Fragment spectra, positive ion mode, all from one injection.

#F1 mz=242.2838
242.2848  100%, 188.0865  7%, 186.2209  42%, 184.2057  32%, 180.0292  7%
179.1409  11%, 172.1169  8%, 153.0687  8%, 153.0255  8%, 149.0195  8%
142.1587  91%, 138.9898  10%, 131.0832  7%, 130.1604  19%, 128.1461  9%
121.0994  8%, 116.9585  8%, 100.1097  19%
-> The ion is C16H36N+. Likely class: Organonitrogen compounds. (p = 0.99). Observed at 1.7 min.
Annotated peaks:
- 242.2848 C16H36N+ precursor
- 186.2209 C12H28N+ (loss of C4H8)
- 184.2057 C12H26N+ (loss of C4H10)
- 142.1587 C9H20N+
- 130.1604 C8H20N+

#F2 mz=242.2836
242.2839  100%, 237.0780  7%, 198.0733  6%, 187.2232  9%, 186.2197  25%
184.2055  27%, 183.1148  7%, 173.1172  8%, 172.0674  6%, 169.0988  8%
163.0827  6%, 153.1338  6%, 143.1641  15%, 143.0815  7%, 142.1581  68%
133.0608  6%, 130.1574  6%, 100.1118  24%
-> The ion is C16H36N+. Likely class: Organonitrogen compounds. (p = 0.99). Observed at 1.7 min.
Annotated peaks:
- 242.2839 C16H36N+ precursor
- 186.2197 C12H28N+ (loss of C4H8)
- 184.2055 C12H26N+ (loss of C4H10)
- 142.1581 C9H20N+
- 130.1574 C8H20N+
- 100.1118 C6H14N+

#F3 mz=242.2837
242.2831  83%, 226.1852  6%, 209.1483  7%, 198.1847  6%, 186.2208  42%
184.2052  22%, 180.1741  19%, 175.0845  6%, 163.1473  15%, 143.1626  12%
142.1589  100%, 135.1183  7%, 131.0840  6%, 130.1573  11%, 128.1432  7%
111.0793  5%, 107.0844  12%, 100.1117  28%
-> [M]+ of C16H36N: Tetrabutylammonium, CCCC[N+](CCCC)(CCCC)CCCC. Likely class: Organonitrogen compounds. (p = 0.91). Observed at 1.9 min.
Annotated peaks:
- 242.2831 C16H36N+ precursor
- 186.2208 C12H28N+ (loss of C4H8)
- 184.2052 C12H26N+ (loss of C4H10)
- 142.1589 C9H20N+
- 130.1573 C8H20N+
- 128.1432 C8H18N+
- 100.1117 C6H14N+
Structure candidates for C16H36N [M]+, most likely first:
- Tetrabutylammonium, CCCC[N+](CCCC)(CCCC)CCCC 0.91
- something else 0.09

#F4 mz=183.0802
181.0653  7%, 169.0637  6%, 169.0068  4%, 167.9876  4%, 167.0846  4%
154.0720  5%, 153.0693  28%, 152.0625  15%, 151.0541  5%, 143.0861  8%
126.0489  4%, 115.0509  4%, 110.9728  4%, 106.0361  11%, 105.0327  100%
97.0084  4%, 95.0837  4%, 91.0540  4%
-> The ion is C13H11O+. (p = 0.98). Observed at 2.2 min.
Annotated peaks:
- 169.0637 C12H9O+ (loss of CH2)
- 153.0693 C12H9+ (loss of CH2O)
- 151.0541 C12H7+ (loss of CH4O)
- 105.0327 C7H5O+ (loss of C6H6)
- 91.0540 C7H7+ (loss of C6H4O)

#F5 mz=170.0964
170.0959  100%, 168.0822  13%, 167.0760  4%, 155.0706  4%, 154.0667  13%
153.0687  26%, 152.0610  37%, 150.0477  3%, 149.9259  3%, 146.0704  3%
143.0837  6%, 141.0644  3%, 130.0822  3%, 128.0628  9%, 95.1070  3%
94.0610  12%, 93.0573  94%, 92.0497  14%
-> The ion is C12H12N+. Likely class: Benzene and substituted derivatives. (p = 1.00). Observed at 2.3 min.
Annotated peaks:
- 170.0959 C12H12N+ precursor
- 154.0667 C11H8N+ (loss of CH4)
- 153.0687 C12H9+ (loss of NH3)
- 143.0837 C11H11+ (loss of HCN)
- 92.0497 C6H6N+ (loss of C6H6)

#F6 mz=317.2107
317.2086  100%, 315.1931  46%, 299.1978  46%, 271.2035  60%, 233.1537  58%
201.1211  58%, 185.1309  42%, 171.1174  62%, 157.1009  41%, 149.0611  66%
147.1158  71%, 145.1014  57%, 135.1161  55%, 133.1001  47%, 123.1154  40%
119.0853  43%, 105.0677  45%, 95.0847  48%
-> The ion is C20H29O3+. (p = 1.00). Observed at 2.3 min.
Annotated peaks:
- 317.2086 C20H29O3+ precursor
- 299.1978 C20H27O2+ (loss of H2O)
- 271.2035 C19H27O+ (loss of CH2O2)
- 233.1537 C15H21O2+ (loss of C5H8O)
- 185.1309 C14H17+
- 171.1174 C13H15+
- 157.1009 C12H13+
- 149.0611 C9H9O2+
- 147.1158 C11H15+
- 145.1014 C11H13+
- 135.1161 C10H15+
- 133.1001 C10H13+
- 123.1154 C9H15+
- 119.0853 C9H11+
- 95.0847 C7H11+

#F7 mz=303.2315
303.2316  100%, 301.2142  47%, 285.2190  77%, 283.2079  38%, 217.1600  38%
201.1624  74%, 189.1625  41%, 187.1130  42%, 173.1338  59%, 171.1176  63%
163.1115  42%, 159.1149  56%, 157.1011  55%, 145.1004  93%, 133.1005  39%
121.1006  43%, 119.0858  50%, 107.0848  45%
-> The ion is C20H31O2+. (p = 1.00). Observed at 2.5 min.
Annotated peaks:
- 303.2316 C20H31O2+ precursor
- 285.2190 C20H29O+ (loss of H2O)
- 217.1600 C15H21O+ (loss of C5H10O)
- 201.1624 C15H21+
- 189.1625 C14H21+
- 187.1130 C13H15O+
- 173.1338 C13H17+
- 171.1176 C13H15+
- 163.1115 C11H15O+
- 157.1011 C12H13+
- 145.1004 C11H13+
- 133.1005 C10H13+
- 121.1006 C9H13+
- 119.0858 C9H11+
- 107.0848 C8H11+

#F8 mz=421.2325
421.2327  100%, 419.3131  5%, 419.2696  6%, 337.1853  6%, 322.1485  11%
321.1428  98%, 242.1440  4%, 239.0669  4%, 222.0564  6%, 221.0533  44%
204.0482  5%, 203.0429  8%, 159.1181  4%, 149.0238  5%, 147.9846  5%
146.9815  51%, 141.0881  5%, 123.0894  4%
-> C18H39O7P, [M+Na]+: Tri(butoxyethyl)phosphate or an isomer (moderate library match). CCCCOCCOP(=O)(OCCOCCCC)OCCOCCCC. (Organic phosphoric acids and derivatives). Observed at 2.5 min.
Annotated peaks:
- 321.1428 C12H27NaO6P+
- 203.0429 C6H13NaO4P+
- 146.9815 C2H5NaO4P+
- 141.0881 C6H14NaO2+

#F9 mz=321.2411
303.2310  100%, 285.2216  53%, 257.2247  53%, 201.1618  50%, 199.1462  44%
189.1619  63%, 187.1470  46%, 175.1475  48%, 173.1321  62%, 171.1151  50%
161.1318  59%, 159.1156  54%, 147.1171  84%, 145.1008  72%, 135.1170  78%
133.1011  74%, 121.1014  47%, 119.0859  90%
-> The ion is C20H33O3+. (p = 1.00). Observed at 2.5 min.
Annotated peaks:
- 303.2310 C20H31O2+ (loss of H2O)
- 285.2216 C20H29O+ (loss of 2 H2O)
- 257.2247 C19H29+ (loss of CH2O2 + H2O)
- 201.1618 C15H21+
- 189.1619 C14H21+
- 187.1470 C14H19+
- 175.1475 C13H19+
- 173.1321 C13H17+
- 171.1151 C13H15+
- 161.1318 C12H17+
- 159.1156 C12H15+
- 147.1171 C11H15+
- 145.1008 C11H13+
- 135.1170 C10H15+
- 133.1011 C10H13+
- 121.1014 C9H13+
- 119.0859 C9H11+

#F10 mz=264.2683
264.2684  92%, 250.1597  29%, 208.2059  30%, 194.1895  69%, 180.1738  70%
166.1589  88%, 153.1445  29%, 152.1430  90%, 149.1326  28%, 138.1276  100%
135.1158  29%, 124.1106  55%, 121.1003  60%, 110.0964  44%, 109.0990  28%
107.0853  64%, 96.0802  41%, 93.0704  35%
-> C18H34N+; most likely C18H33N as [M+H]+. No structure assigned. (p = 0.96). Observed at 2.8 min.
Annotated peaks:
- 264.2684 C18H34N+ precursor
- 208.2059 C14H26N+ (loss of C4H8)
- 194.1895 C13H24N+ (loss of C5H10)
- 180.1738 C12H22N+ (loss of C6H12)
- 166.1589 C11H20N+ (loss of C7H14)
- 152.1430 C10H18N+
- 149.1326 C11H17+
- 138.1276 C9H16N+
- 135.1158 C10H15+
- 124.1106 C8H14N+
- 121.1003 C9H13+
- 110.0964 C7H12N+
- 107.0853 C8H11+
- 96.0802 C6H10N+
- 93.0704 C7H9+
Structure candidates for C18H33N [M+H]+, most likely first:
- octadec-10-enenitrile, CCCCCCCC=CCCCCCCCCC#N 0.25
- something else 0.75

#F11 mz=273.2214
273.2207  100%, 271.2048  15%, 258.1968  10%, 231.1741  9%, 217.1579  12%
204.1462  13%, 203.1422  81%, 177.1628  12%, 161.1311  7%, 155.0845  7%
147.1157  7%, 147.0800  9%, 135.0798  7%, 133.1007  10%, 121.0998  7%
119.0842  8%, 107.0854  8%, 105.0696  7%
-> Tentative composition C19H29O+. (p = 0.82). Observed at 2.9 min.
Annotated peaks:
- 273.2207 C19H29O+ precursor
- 231.1741 C16H23O+ (loss of C3H6)
- 217.1579 C15H21O+ (loss of C4H8)
- 203.1422 C14H19O+ (loss of C5H10)
- 177.1628 C13H21+ (loss of C6H8O)
- 161.1311 C12H17+
- 147.1157 C11H15+
- 147.0800 C10H11O+
- 135.0798 C9H11O+
- 133.1007 C10H13+
- 121.0998 C9H13+
- 119.0842 C9H11+
- 107.0854 C8H11+
- 105.0696 C8H9+

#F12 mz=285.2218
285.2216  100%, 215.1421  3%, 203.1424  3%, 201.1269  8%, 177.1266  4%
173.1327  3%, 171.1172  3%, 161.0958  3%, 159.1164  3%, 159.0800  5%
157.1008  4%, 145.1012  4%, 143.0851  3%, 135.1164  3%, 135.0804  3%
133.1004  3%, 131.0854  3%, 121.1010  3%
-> The ion is C20H29O+. (p = 1.00). Observed at 2.9 min.
Annotated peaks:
- 285.2216 C20H29O+ precursor
- 215.1421 C15H19O+ (loss of C5H10)
- 203.1424 C14H19O+ (loss of C6H10)
- 201.1269 C14H17O+ (loss of C6H12)
- 177.1266 C12H17O+
- 173.1327 C13H17+
- 171.1172 C13H15+
- 161.0958 C11H13O+
- 159.1164 C12H15+
- 159.0800 C11H11O+
- 157.1008 C12H13+
- 145.1012 C11H13+
- 143.0851 C11H11+
- 135.1164 C10H15+
- 135.0804 C9H11O+
- 133.1004 C10H13+
- 131.0854 C10H11+
- 121.1010 C9H13+

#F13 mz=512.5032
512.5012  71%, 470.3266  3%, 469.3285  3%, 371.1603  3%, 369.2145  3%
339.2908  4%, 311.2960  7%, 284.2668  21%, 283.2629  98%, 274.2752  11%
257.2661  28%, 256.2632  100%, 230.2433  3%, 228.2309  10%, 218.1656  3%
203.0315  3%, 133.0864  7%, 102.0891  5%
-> The ion is C32H66NO3+. (p = 0.99). Observed at 3.1 min.
Annotated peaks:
- 512.5012 C32H66NO3+ precursor
- 311.2960 C20H39O2+
- 283.2629 C18H35O2+
- 274.2752 C16H36NO2+
- 256.2632 C16H34NO+
- 228.2309 C14H30NO+

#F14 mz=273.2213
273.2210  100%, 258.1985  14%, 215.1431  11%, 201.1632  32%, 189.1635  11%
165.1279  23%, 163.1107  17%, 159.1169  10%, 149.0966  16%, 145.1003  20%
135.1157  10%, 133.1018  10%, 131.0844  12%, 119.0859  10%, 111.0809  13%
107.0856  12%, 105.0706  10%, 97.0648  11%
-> The ion is C19H29O+. (p = 0.99). Observed at 3.1 min.
Annotated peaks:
- 273.2210 C19H29O+ precursor
- 215.1431 C15H19O+ (loss of C4H10)
- 201.1632 C15H21+ (loss of C4H8O)
- 189.1635 C14H21+ (loss of C5H8O)
- 165.1279 C11H17O+
- 163.1107 C11H15O+
- 159.1169 C12H15+
- 149.0966 C10H13O+
- 145.1003 C11H13+
- 135.1157 C10H15+
- 133.1018 C10H13+
- 131.0844 C10H11+
- 119.0859 C9H11+
- 111.0809 C7H11O+
- 107.0856 C8H11+
- 105.0706 C8H9+
- 97.0648 C6H9O+
Structure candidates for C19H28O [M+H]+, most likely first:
- CC1=C2CC3CCC(C4CCCC4)C2(CC1=O)C3(C)C 0.07
- CC(C)C1=C2CCC3(C)CCC(=O)C=C3CC2(C)CC1 0.07
- something else 0.86

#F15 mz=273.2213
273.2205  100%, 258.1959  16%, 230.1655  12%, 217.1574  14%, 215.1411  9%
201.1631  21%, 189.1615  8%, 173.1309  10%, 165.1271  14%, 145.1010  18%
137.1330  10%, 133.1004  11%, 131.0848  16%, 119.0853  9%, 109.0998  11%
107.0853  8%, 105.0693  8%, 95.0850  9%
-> The ion is C19H29O+. (p = 0.99). Observed at 3.2 min.
Annotated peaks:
- 273.2205 C19H29O+ precursor
- 217.1574 C15H21O+ (loss of C4H8)
- 215.1411 C15H19O+ (loss of C4H10)
- 201.1631 C15H21+ (loss of C4H8O)
- 173.1309 C13H17+
- 165.1271 C11H17O+
- 145.1010 C11H13+
- 137.1330 C10H17+
- 133.1004 C10H13+
- 131.0848 C10H11+
- 119.0853 C9H11+
- 109.0998 C8H13+
- 107.0853 C8H11+
- 105.0693 C8H9+
- 95.0850 C7H11+
Structure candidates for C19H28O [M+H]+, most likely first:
- CC(C)C1=C2CCC3(C)CCC(=O)C=C3CC2(C)CC1 0.06
- CC(C)C1=C2CCC3(C)CCCC=C3CC2(C)CC1=O 0.04
- CC1=C2CC3CCC(C4CCCC4)C2(CC1=O)C3(C)C 0.04
- something else 0.86

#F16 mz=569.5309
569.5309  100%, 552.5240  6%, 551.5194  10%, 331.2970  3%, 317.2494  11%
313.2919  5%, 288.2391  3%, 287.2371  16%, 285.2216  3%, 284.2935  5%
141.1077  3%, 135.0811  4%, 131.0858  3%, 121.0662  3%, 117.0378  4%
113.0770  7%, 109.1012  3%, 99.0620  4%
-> Best formula C39H68O2 as [M+H]+; not identified further. Observed at 3.2 min.
Annotated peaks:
- 569.5309 C39H69O2+ precursor
- 551.5194 C39H67O+ (loss of H2O)
- 331.2970 C23H39O+
- 317.2494 C21H33O2+
- 313.2919 C23H37+
- 287.2371 C20H31O+
- 285.2216 C20H29O+
- 135.0811 C9H11O+
- 131.0858 C10H11+
- 121.0662 C8H9O+
- 109.1012 C8H13+

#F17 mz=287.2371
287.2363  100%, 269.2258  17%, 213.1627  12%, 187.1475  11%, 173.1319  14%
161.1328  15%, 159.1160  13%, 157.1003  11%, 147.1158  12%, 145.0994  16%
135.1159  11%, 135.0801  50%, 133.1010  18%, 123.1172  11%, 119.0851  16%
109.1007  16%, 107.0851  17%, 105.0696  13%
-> The ion is C20H31O+. (p = 1.00). Observed at 3.2 min.
Annotated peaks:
- 287.2363 C20H31O+ precursor
- 269.2258 C20H29+ (loss of H2O)
- 213.1627 C16H21+ (loss of C4H10O)
- 187.1475 C14H19+
- 173.1319 C13H17+
- 161.1328 C12H17+
- 159.1160 C12H15+
- 157.1003 C12H13+
- 147.1158 C11H15+
- 145.0994 C11H13+
- 135.1159 C10H15+
- 135.0801 C9H11O+
- 133.1010 C10H13+
- 123.1172 C9H15+
- 119.0851 C9H11+
- 109.1007 C8H13+
- 107.0851 C8H11+
- 105.0696 C8H9+

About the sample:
Organism or sample type: Homo sapiens
Mass spectrometer: maXis
Study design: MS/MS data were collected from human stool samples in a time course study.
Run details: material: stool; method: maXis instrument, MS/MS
Data set: Human Stool Study from Human Stool
Keywords: Human, Time Course, Stool
